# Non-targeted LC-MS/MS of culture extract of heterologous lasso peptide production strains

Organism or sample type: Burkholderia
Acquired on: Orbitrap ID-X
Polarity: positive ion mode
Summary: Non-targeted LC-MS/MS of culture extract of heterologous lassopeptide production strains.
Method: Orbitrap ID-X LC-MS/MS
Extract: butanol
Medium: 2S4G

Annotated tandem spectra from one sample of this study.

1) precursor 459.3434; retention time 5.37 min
strong (>30%): 84.0807 [C5H10N+] 129.1021 [C6H13N2O+] 130.0862 [C6H12NO2+] 147.1128 [C6H15N2O2+] 301.2126 [C15H29N2O4+]
medium (5-30%): 283.2022 [C15H27N2O3+] 323.2332 341.2438 [C18H33N2O4+] 423.3223 [C24H43N2O4+ (2 H2O lost)] 441.3326 [C24H45N2O5+ (H2O lost)]
weak (<5%): 67.0541 70.0651 81.0698 86.0963 [C5H12N+] 101.1073 109.1010 112.0756 128.0705 [C6H10NO2+] 238.1807 277.2179 405.3119 459.3421 [C24H47N2O6+ precursor]
Which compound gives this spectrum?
Ion C24H47N2O6+, likely [M+H]+ of C24H46N2O6; structure open.

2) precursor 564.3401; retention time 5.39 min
strong (>30%): 86.0964 [C5H12N+] 120.0808 [C8H10N+] 187.1443 [C9H19N2O2+] 191.1181 [C11H15N2O+] 219.1131 [C12H15N2O2+] 302.1506 [C16H20N3O3+] 320.1608 [C16H22N3O4+] 415.2346 [C22H31N4O4+]
medium (5-30%): 74.0600 [C3H8NO+] 84.0444 [C4H6NO+] 116.0705 [C5H10NO2+] 169.1338 [C9H17N2O+] 197.1286 [C10H17N2O2+] 215.1394 [C10H19N2O3+] 231.1133 [C13H15N2O2+] 245.1864 [C12H25N2O3+] 249.1237 [C13H17N2O3+] 263.1392 [C14H19N2O3+] 274.1191 [C14H16N3O3+] 274.1553 [C15H20N3O2+] 302.1140 [C15H16N3O4+] 387.2397 [C21H31N4O3+]
What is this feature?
Ion C28H46N5O7+, likely [M+H]+ of C28H45N5O7; structure open. Likely class: Polypeptides.

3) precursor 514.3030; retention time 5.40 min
strong (>30%): 70.0650 [C4H8N+] 159.0917 [C10H11N2+] 169.1336 [C9H17N2O+] 197.1285 [C10H17N2O2+] 301.1553 [C17H21N2O3+] 318.1817 [C17H24N3O3+]
medium (5-30%): 72.0806 [C4H10N+] 86.0963 [C5H12N+] 127.0865 [C6H11N2O+] 129.1022 [C6H13N2O+] 130.0651 [C9H8N+] 132.0807 [C9H10N+] 144.0807 [C10H10N+] 170.0602 [C11H8NO+] 199.1807 [C11H23N2O+] 229.1551 [C11H21N2O3+] 258.1602 [C15H20N3O+] 284.1975 [C14H26N3O3+] 286.1556 [C16H20N3O2+] 383.2085 [C21H27N4O3+] 514.3026 [C27H40N5O5+ precursor]
weak (<5%): 227.1761 [C12H23N2O2+]
Identity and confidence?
Ion C27H40N5O5+, likely [M+H]+ of C27H39N5O5; structure open. Likely class: Polypeptides.

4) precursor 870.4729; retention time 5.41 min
strong (>30%): 229.1550 [C11H21N2O3+] 383.2298
medium (5-30%): 127.0865 [C6H11N2O+] 143.0815 [C6H11N2O2+] 155.0814 [C7H11N2O2+] 171.0765 [C7H11N2O3+] 188.1032 [C7H14N3O3+] 256.1659 [C12H22N3O3+] 284.1611 286.1769 422.2043 460.2561 488.2503 666.3813 [C31H52N7O9+] 870.4691 [C42H64N9O11+ precursor]
weak (<5%): 183.1493 336.1562 337.2246 341.1824 375.1676 438.2353 780.3886
Annotation?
Ion C42H64N9O11+, likely [M+H]+ of C42H63N9O11; structure open.

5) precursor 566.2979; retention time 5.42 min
strong (>30%): 86.0964 [C5H12N+] 120.0808 [C8H10N+] 127.0866 [C6H11N2O+] 159.1130 [C7H15N2O2+] 187.1080 [C8H15N2O3+] 217.1339 [C13H17N2O+] 233.1653 [C14H21N2O+] 245.1289 [C14H17N2O2+] 300.1924 [C14H26N3O4+] 410.2081 [C23H28N3O4+]
medium (5-30%): 155.0816 [C7H11N2O2+] 249.1239 [C13H17N2O3+] 254.1503 [C12H20N3O3+] 255.1707 [C13H23N2O3+] 261.1602 [C15H21N2O2+] 267.1344 [C13H19N2O4+] 274.1556 [C15H20N3O2+] 302.1505 [C16H20N3O3+] 313.1553 [C18H21N2O3+] 362.2077 [C19H28N3O4+] 373.2242 [C20H29N4O3+] 467.2285 [C25H31N4O5+ (C5H9NO lost)]
What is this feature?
Ion C30H40N5O6+, likely [M+H]+ of C30H39N5O6; structure open.
Candidates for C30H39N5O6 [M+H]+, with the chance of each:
  CC(C)C(N)C(=O)NCC(=O)N1CCCC1C(=O)NC(Cc1ccccc1)C(=O)NC(Cc1ccccc1)C(=O)O (in silico): 0.12
  none of these: 0.88

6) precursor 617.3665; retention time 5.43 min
strong (>30%): 86.0964 [C5H12N+] 177.1024 [C10H13N2O+] 187.1079 [C8H15N2O3+] 205.0974 [C11H13N2O2+] 318.1815 [C17H24N3O3+]
medium (5-30%): 120.0809 [C8H10N+] 183.1494 [C10H19N2O+] 273.1603 [C16H21N2O2+] 300.1922 [C14H26N3O4+] 403.2705 431.2656 [C23H35N4O4+]
weak (<5%): 199.1806 [C11H23N2O+] 211.1442 242.1500 245.1655 [C15H21N2O+] 260.1061 268.1657 [C13H22N3O3+] 339.2033 373.1896 386.2440 486.2718 617.3624 [C31H49N6O7+ precursor]
What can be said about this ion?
Ion C31H49N6O7+, likely [M+H]+ of C31H48N6O7; structure open. Likely class: Polypeptides.

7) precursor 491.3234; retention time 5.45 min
strong (>30%): 72.0808 [C4H10N+] 86.0965 [C5H12N+] 199.1807 [C11H23N2O+] 227.1758 [C12H23N2O2+] 265.1551 [C14H21N2O3+]
medium (5-30%): 70.0652 [C4H8N+] 84.0809 [C5H10N+] 120.0808 [C8H10N+] 166.0865 [C9H12NO2+] 185.1648 [C10H21N2O+] 326.2437 [C17H32N3O3+]
weak (<5%): 69.0699 [C5H9+] 86.0600 89.1072 116.0706 127.0866 150.1276 183.1491 [C10H19N2O+] 192.1745 211.1447 213.1597 [C11H21N2O2+] 230.1582
What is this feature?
Ion C26H43N4O5+, likely [M+H]+ of C26H42N4O5; structure open. Likely class: Polypeptides.
Candidates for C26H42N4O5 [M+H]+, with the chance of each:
  CC(C)CC(N)C(=O)NC(CC(C)C)C(=O)NC(C(=O)NC(Cc1ccccc1)C(=O)O)C(C)C: 0.13
  CCC(C)C(NC(=O)C(N)CC(C)C)C(=O)NC(C(=O)NC(Cc1ccccc1)C(=O)O)C(C)C (in silico): 0.03
  none of these: 0.84

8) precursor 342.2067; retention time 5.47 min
strong (>30%): 178.1590 [C12H20N+]
medium (5-30%): 119.0490 [C8H7O+] 123.0440 [C7H7O2+] 147.0440 [C9H7O2+] 165.0546 [C9H9O3+] 342.2062 [C21H28NO3+ precursor]
weak (<5%): 91.0541 95.0490 149.1199 180.0810
Identity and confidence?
The ion is C21H28NO3+. Likely class: Phenylpropanoic acids.

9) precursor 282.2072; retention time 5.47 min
strong (>30%): 236.2012 [C15H26NO+ (CH2O2 lost)]
medium (5-30%): 81.0698 [C6H9+] 86.0964 [C5H12N+] 136.0619 150.1278 [C10H16N+] 151.1118 [C10H15O+] 152.1070 [C9H14NO+] 153.1275 [C10H17O+] 180.1385 [C11H18NO+] 194.1540 [C12H20NO+ (C4H8O2 lost)]
weak (<5%): 69.0698 70.0651 84.0807 93.0699 98.0964 [C6H12N+] 107.0855 109.0648 123.1169 152.1434 162.1278 [C11H16N+] 218.1907 236.1267
What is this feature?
Ion C16H28NO3+, likely [M+H]+ of C16H27NO3; structure open.

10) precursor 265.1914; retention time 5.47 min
strong (>30%): 72.0808 [C4H10N+] 164.1071 [C10H14NO+] 206.1542 [C13H20NO+ (C2H5NO lost)]
medium (5-30%): 70.0652 [C4H8N+] 114.0914 [C6H12NO+] 129.1023 [C6H13N2O+] 136.1120 [C9H14N+] 152.1071 [C9H14NO+] 154.1227 [C9H16NO+] 165.1469 223.1808 [C13H23N2O+ (C2H2O lost)] 265.1948
weak (<5%): 55.0543 79.0543 84.0808 95.0856 107.0856 120.0809 130.0651 164.1433 178.1592 205.1702
Best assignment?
The ion is C15H25N2O2+.

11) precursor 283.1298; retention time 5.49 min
strong (>30%): 84.0806 [C5H10N+] 130.0861 [C6H12NO2+] 137.0232 [C7H5O3+] 169.0762 [C11H9N2+]
medium (5-30%): 129.1021 [C6H13N2O+] 147.1128 [C6H15N2O2+]
weak (<5%): 69.0697 73.0282 73.0645 86.0962 152.1070 220.0972 237.2047
What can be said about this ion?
The ion is C13H19N2O5+. Possibly formed in the source.

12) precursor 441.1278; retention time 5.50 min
strong (>30%): 70.0651 [C4H8N+] 169.0950 [C6H14N2NaO2+] 305.1113 [C13H18N2NaO5+]
medium (5-30%): 84.0808 [C5H10N+] 132.0656 [C5H10NO3+] 159.0054 [C7H4NaO3+] 215.1394 260.0897 [C12H15NNaO4+] 441.1269 [C20H22N2NaO8+ precursor]
weak (<5%): 72.0808 86.0964 [C5H12N+] 128.0707 129.1024 130.0863 147.1130 151.0842 152.0687 169.1332 229.1544 259.1058 267.1346 405.3117
Annotation?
Ion C20H22N2NaO8+, likely [M+Na]+ of C20H22N2O8; structure open. Likely class: Benzene and substituted derivatives.
Candidates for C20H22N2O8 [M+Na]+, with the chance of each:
  Azotochelin, O=C(NCCCCC(NC(=O)c1cccc(O)c1O)C(=O)O)c1cccc(O)c1O: 0.50
  none of these: 0.50
